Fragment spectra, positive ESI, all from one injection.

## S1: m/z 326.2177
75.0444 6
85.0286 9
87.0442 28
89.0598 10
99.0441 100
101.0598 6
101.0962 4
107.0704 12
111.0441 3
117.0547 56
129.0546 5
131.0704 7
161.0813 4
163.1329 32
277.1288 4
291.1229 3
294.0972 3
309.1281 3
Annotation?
C14H32NO7+; most likely C14H28O7 as [M+NH4]+. No structure assigned. Estimated probability 0.97. RT 5.0 min.
Fragment ions: 163.1329 C8H19O3+ loss of C6H13NO4; 161.0813 C7H13O4+ loss of C7H19NO3; 131.0704 C6H11O3+ loss of C8H21NO4; 129.0546 C6H9O3+ loss of C8H23NO4; 117.0547 C5H9O3+; 107.0704 C4H11O3+; 101.0962 C6H13O+; 101.0598 C5H9O2+; 99.0441 C5H7O2+; 89.0598 C4H9O2+; 87.0442 C4H7O2+; 85.0286 C4H5O2+; 75.0444 C3H7O2+

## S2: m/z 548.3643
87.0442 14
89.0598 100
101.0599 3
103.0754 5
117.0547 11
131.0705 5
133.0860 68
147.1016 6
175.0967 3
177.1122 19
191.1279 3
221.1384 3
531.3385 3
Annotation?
C24H54NO12+; most likely C24H50O12 as [M+NH4]+. No structure assigned. Class: Organooxygen compounds. Estimated probability 0.93. RT 5.0 min.
Fragment ions: 177.1122 C8H17O4+; 147.1016 C7H15O3+; 133.0860 C6H13O3+; 131.0705 C6H11O3+; 117.0547 C5H9O3+; 103.0754 C5H11O2+; 89.0598 C4H9O2+; 87.0442 C4H7O2+
Candidates for C24H50O12 [M+NH4]+, with the chance of each: CCOCCOCCOCCOCCOCCOCCOCCOCCOCCOCCOCCO (in silico): 13%; not listed: 87%

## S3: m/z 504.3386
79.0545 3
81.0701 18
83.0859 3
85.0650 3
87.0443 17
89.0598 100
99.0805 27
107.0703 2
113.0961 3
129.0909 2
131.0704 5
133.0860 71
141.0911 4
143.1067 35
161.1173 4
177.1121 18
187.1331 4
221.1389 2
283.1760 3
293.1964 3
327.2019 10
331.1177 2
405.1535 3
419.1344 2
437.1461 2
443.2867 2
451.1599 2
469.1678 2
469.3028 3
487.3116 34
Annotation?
C22H50NO11+; most likely C22H46O11 as [M+NH4]+. No structure assigned. Class: Organooxygen compounds. Estimated probability 0.98. RT 5.0 min.
Fragment ions: 487.3116 C22H47O11+ loss of NH3; 327.2019 C14H31O8+ loss of C8H19NO3; 177.1121 C8H17O4+; 161.1173 C8H17O3+; 143.1067 C8H15O2+; 133.0860 C6H13O3+; 131.0704 C6H11O3+; 99.0805 C6H11O+; 89.0598 C4H9O2+; 87.0443 C4H7O2+; 81.0701 C6H9+

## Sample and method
Source given for the study: environmental samples
Instrument: Q Exactive
Preparation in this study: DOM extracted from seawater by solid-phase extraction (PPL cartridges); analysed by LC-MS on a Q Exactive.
Run details: setting: coral reef; extract: solid-phase extraction (PPL); material: coral reef seawater dissolved organic matter; method: Q Exactive LC-MS
Data set: DOM - Curacao Coral Reef
